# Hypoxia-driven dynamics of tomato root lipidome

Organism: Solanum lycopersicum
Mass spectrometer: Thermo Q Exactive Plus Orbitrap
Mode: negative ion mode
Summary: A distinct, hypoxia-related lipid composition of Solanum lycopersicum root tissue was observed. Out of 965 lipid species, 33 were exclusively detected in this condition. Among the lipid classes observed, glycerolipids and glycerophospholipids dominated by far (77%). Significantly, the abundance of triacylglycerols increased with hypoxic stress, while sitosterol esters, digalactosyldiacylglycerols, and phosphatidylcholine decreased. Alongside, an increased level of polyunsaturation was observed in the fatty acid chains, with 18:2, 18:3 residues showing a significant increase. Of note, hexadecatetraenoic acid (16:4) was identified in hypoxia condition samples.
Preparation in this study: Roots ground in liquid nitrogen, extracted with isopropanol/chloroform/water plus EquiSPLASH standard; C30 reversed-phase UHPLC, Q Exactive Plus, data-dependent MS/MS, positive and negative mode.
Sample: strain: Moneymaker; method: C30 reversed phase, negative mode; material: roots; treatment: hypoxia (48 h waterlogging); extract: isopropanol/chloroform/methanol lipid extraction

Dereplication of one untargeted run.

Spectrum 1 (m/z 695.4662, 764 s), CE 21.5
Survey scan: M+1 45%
78.9576	19
96.9682	3
152.9948	32
279.2330	96	C18H31O2-
281.2482	2
415.2255	100	C21H36O6P-
433.2360	36	C21H38O7P-
695.4651	51	C39H68O8P- (precursor)
ID: Head-group and chain ions give phosphatidic acid: PA 18:2_18:2, C39H69O8P, [M-H]-.

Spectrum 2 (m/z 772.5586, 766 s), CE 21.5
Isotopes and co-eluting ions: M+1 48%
59.0124	6
71.0123	5
89.0229	15
101.0230	7
113.0230	5
119.0336	12
143.0339	3
161.0445	3
179.0552	9	C6H11O6-
271.2284	2
279.2328	2
546.4891	21	C35H64NO3-
564.4997	9	C35H66NO4-
726.5530	100	C41H76NO9- (CH2O2 lost)
ID: Composition C42H78NO11-; not identified further. Likely class: Sphingolipids.

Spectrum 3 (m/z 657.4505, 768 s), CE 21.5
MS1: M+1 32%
73.0517	6
74.0040	4
74.9333	4
78.9574	18
83.0106	4
152.9948	35
241.2170	75	C15H29O2-
266.9101	4
279.2328	41	C18H31O2-
377.2100	100	C18H34O6P-
395.2209	38	C18H36O7P-
415.2250	17	C21H36O6P-
518.6902	4
657.4495	85	C36H66O8P- (precursor)
ID: Level 3: PA 15:0_18:2 | C36H67O8P | [M-H]-.

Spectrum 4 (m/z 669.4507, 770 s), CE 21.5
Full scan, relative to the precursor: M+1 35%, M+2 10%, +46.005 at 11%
78.9576	20
96.9681	3
152.9949	41	C3H6O5P-
253.2171	2
255.2329	80	C16H31O2-
277.2173	36	C18H29O2-
389.2111	2
391.2259	100	C19H36O6P-
409.2363	40	C19H38O7P-
413.2101	23	C21H34O6P-
431.2203	4	C21H36O7P-
669.4508	63	C37H66O8P- (precursor)
ID: PA 16:0_18:3, C37H67O8P, [M-H]-; phosphatidic acid by its class-specific fragments.

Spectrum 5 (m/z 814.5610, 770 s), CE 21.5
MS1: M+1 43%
133.8417	2
186.0565	3
267.2327	52	C17H31O2-
269.2486	3
277.2167	9	C18H29O2-
279.2335	40	C18H31O2-
309.0989	2
504.3096	3
714.4998	4
754.5397	100	C42H77NO8P- (C2H4O2 lost)
ID: Lipid: PC 17:1_18:2 (C43H80NO8P, [M+HCOO]-).

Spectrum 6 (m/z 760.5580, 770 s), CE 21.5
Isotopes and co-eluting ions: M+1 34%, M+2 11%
59.0123	8
78.9576	8
89.0229	17
101.0230	10
113.0233	7
119.0334	12
179.0549	10
255.2324	7	C16H31O2-
279.2326	7	C18H31O2-
391.2261	14
392.2297	22	C18H34NO8-
393.2306	8
410.2380	7
534.4901	17	C34H64NO3-
552.4985	7	C34H66NO4-
672.4658	11
673.4717	70
714.5543	100	C40H76NO9- (CH2O2 lost)
ID: Composition C41H78NO11-; not identified further. Likely class: Sphingolipids.

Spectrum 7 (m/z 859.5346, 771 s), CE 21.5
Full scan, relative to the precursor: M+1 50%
70.8836	2
152.9949	1	C3H6O5P-
223.0016	1	C6H8O7P-
241.0117	5	C6H10O8P-
279.2334	3	C18H31O2-
281.2493	3	C18H33O2-
297.0383	1	C9H14O9P-
415.2262	3	C21H36O6P-
417.2437	3	C28H33O3-
417.2930	1
577.2782	2	C27H46O11P-
579.2966	2
859.5346	100	C45H80O13P- (precursor)
ID: Lipid: PI 18:1_18:2 (C45H81O13P, [M-H]-).

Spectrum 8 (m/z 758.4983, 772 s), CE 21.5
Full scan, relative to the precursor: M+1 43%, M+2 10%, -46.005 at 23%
78.9576	9
152.9949	10	C3H6O5P-
255.2329	25	C16H31O2-
279.2330	11	C18H31O2-
391.2257	64	C19H36O6P-
409.2364	19	C19H38O7P-
415.2254	15	C21H36O6P-
433.2379	3
671.4664	100	C37H68O8P- (C3H5NO2 lost)
758.4983	27	C40H73NO10P- (precursor)
ID: Fragments are those of a phosphatidylserine. Mass fits PS 16:0_18:2, C40H74NO10P, as [M-H]-.

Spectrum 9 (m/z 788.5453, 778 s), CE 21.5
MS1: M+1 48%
80.9495	6
241.2172	24	C15H29O2-
265.2172	5	C17H29O2-
279.2331	84	C18H31O2-
466.2941	7	C22H45NO7P-
728.5245	100	C40H75NO8P- (C2H4O2 lost)
ID: Lipid: PC 15:0_18:2 (C41H78NO8P, [M+HCOO]-).

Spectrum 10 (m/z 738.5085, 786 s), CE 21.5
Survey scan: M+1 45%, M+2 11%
279.2330	100	C18H31O2-
476.2785	6	C23H43NO7P-
738.5083	24	C41H73NO8P- (precursor)
ID: [M-H]- of PE 18:2_18:2, C41H74NO8P (rule-based lipid annotation).

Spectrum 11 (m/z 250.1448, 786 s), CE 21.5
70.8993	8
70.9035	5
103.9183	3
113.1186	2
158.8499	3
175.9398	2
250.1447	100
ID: No annotation.

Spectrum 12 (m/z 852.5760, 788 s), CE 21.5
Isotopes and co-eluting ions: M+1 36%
66.9381	4
88.0638	5
93.0579	4
112.9842	4
123.1489	4
230.7894	4
277.2174	33	C18H29O2-
279.2328	44	C18H31O2-
305.2486	33	C20H33O2-
307.2631	16
442.5098	4
446.4416	5
623.7476	4
663.1069	4
667.3152	4
719.3976	5
738.5049	5
792.5553	100	C45H79NO8P- (C2H4O2 lost)
ID: Level 3: PC 38:5 | C46H82NO8P | [M+HCOO]-.

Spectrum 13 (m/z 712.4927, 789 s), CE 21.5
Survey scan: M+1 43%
255.2329	31	C16H31O2-
277.2173	100	C18H29O2-
452.2784	7	C21H43NO7P-
712.4928	34	C39H71NO8P- (precursor)
ID: Level 3: PE 16:0_18:3 | C39H72NO8P | [M-H]-.

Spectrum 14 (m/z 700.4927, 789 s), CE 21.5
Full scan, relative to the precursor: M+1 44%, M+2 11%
241.2171	32	C15H29O2-
279.2330	100	C18H31O2-
438.2627	8	C20H41NO7P-
700.4926	46	C38H71NO8P- (precursor)
ID: Lipid: PE 15:0_18:2 (C38H72NO8P, [M-H]-).

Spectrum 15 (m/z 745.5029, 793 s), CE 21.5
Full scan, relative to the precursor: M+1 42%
152.9948	6
255.2329	23	C16H31O2-
279.2330	65	C18H31O2-
391.2260	4	C19H36O6P-
465.2615	2
483.2731	4	C22H44O9P-
745.5032	100	C40H74O10P- (precursor)
ID: [M-H]- of PG 16:0_18:2, C40H75O10P (rule-based lipid annotation).

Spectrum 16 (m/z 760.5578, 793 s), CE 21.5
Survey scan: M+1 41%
59.0123	5
71.0122	3
89.0229	11
101.0229	7
119.0336	9
139.8723	2
143.0343	3
179.0554	7	C6H11O6-
534.4886	22	C34H64NO3-
552.4987	8	C34H66NO4-
714.4261	5
714.5534	100	C40H76NO9- (CH2O2 lost)
ID: Composition C41H78NO11-; not identified further. Likely class: Sphingolipids.

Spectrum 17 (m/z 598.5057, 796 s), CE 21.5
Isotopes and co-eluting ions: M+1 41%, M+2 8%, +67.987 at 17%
255.2331	4
298.2752	3
310.2746	4	C19H36NO2-
552.4996	100	C34H66NO4- (CH2O2 lost)
ID: Composition C35H68NO6-; not identified further.

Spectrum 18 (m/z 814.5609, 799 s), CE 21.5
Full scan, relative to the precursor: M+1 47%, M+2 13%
68.9688	4
269.2487	27	C17H33O2-
277.2173	82	C18H29O2-
494.3255	7	C24H49NO7P-
754.5397	100	C42H77NO8P- (C2H4O2 lost)
ID: PC 17:0_18:3, C43H80NO8P, [M+HCOO]-; phosphatidylcholine by its class-specific fragments.

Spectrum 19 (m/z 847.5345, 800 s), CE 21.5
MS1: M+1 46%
152.9948	1
223.0007	1	C6H8O7P-
241.0117	5	C6H10O8P-
269.2484	2	C17H33O2-
279.2331	2	C18H31O2-
297.0382	1	C9H14O9P-
405.2410	4	C20H38O6P-
415.2248	1	C21H36O6P-
567.2942	4	C26H48O11P-
577.2770	1	C27H46O11P-
585.3046	1	C26H50O12P-
847.5346	100	C44H80O13P- (precursor)
ID: Fragments are those of a phosphatidylinositol. Mass fits PI 17:0_18:2, C44H81O13P, as [M-H]-.

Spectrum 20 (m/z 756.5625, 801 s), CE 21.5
59.0122	10
71.0122	6
78.9526	5
84.0593	5
89.0230	21
101.0226	12
119.0336	12
179.0549	11
255.2330	29	C16H31O2-
269.2486	6	C17H33O2-
270.2521	5
277.2178	17	C18H29O2-
278.2211	18
279.2330	100	C18H31O2-
494.2896	7
548.5042	47	C35H66NO3-
669.5192	7
710.5591	82	C41H76NO8- (CH2O2 lost)
ID: Composition C42H78NO10-; not identified further. Likely class: Sphingolipids.

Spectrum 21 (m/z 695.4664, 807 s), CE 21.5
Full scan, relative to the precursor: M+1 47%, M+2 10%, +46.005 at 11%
78.9575	22
96.9682	3
152.9949	33	C3H6O5P-
277.2168	6	C18H29O2-
279.2016	2
279.2330	90	C18H31O2-
279.2650	2
281.2482	6	C18H33O2-
413.2094	7	C21H34O6P-
415.2256	100	C21H36O6P-
417.2403	8	C21H38O6P-
433.2358	31	C21H38O7P-
435.2527	2
695.4658	55	C39H68O8P- (precursor)
ID: Level 3: PA 18:2_18:2 | C39H69O8P | [M-H]-.

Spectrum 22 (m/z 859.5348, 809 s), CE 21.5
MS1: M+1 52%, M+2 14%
152.9947	1
219.2683	1
223.0007	1	C6H8O7P-
241.0118	6	C6H10O8P-
277.2176	3	C18H29O2-
283.2643	3	C18H35O2-
297.0359	1
413.2113	1	C28H29O3-
419.2576	4	C21H40O6P-
437.2685	1
575.2629	1	C27H44O11P-
581.3101	5	C27H50O11P-
599.3196	1	C27H52O12P-
859.5344	100	C45H80O13P- (precursor)
ID: Head-group and chain ions give phosphatidylinositol: PI 18:0_18:3, C45H81O13P, [M-H]-.

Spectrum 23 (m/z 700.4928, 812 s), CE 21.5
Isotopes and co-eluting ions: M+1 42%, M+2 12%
241.2171	32	C15H29O2-
253.2174	9	C16H29O2-
255.2326	4	C16H31O2-
265.2174	16	C17H29O2-
267.2331	9	C17H31O2-
279.2330	100	C18H31O2-
438.2630	7	C20H41NO7P-
700.4926	51	C38H71NO8P- (precursor)
ID: Level 3: PE 15:0_18:2 | C38H72NO8P | [M-H]-.

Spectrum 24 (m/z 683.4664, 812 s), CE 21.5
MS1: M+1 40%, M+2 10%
70.8799	5
75.9428	4
78.9575	24
96.9682	2
152.9947	37
269.2487	73	C17H33O2-
277.2174	36	C18H29O2-
403.2278	3
405.1845	2
405.2413	100	C20H38O6P-
413.2096	24	C21H34O6P-
423.1982	3
423.2521	36	C20H40O7P-
431.2215	4	C21H36O7P-
683.4664	76	C38H68O8P- (precursor)
ID: Lipid: PA 17:0_18:3 (C38H69O8P, [M-H]-).

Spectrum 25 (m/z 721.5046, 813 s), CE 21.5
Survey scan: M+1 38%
70.9010	12
70.9048	2
78.9577	3
138.8334	2
152.0175	2
152.9946	4
255.2332	51	C16H31O2-
277.2211	3
279.2334	3	C18H31O2-
391.2254	3	C19H36O6P-
416.4012	2
443.2586	3
456.4362	2
465.2672	3
721.5038	100	C38H74O10P- (precursor)
ID: phosphatidylglycerol (or its isomer BMP); PG 16:0_16:0; C38H75O10P; [M-H]-.

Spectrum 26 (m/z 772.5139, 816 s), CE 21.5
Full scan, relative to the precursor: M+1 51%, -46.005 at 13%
78.9577	6
152.9949	8	C3H6O5P-
255.2328	18	C16H31O2-
269.2482	17	C17H33O2-
279.2331	63	C18H31O2-
391.2252	3
405.2410	48	C20H38O6P-
415.2255	12	C21H36O6P-
423.2503	14
510.2827	3
685.4818	100	C38H70O8P- (C3H5NO2 lost)
740.4871	2
772.5148	72	C41H75NO10P- (precursor)
ID: phosphatidylserine; PS 17:0_18:2; C41H76NO10P; [M-H]-.

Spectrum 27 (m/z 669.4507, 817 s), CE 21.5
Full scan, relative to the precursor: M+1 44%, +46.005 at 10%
78.9576	26
96.9684	3
152.9948	34
201.1463	2
253.2178	3
255.2330	79	C16H31O2-
277.2176	39	C18H29O2-
389.2065	3
391.2257	100	C19H36O6P-
391.2778	3
407.7389	2
409.2365	36	C19H38O7P-
413.2095	23	C21H34O6P-
431.2225	3
669.4506	56	C37H66O8P- (precursor)
ID: Fragments are those of a phosphatidic acid. Mass fits PA 16:0_18:3, C37H67O8P, as [M-H]-. Double-bond positions are not determined.

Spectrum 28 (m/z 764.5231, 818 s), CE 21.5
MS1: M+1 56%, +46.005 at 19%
71.0522	5
71.0564	11
75.0492	3
84.9447	3
84.9492	5
129.0936	3
159.0898	3
277.2175	87	C18H29O2-
279.2330	100	C18H31O2-
279.2804	4
305.2486	75	C20H33O2-
307.2647	44	C20H35O2-
348.7245	3
440.8467	3
502.2939	7	C25H45NO7P-
584.1359	3
704.5163	3
764.5227	90	C43H75NO8P- (precursor)
ID: Likely formula C43H76NO8P ([M-H]-, ion C43H75NO8P-). Likely class: Glycerophospholipids.

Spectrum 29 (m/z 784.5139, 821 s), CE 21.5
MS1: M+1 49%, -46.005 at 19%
78.9575	8
152.9948	9
277.2176	11	C18H29O2-
283.2644	21	C18H35O2-
413.2105	16	C21H34O6P-
419.2570	57	C21H40O6P-
437.2671	18	C21H42O7P-
697.4818	100	C39H70O8P- (C3H5NO2 lost)
784.5142	27	C42H75NO10P- (precursor)
ID: [M-H]- of PS 18:0_18:3, C42H76NO10P (rule-based lipid annotation). Double-bond positions are not determined.
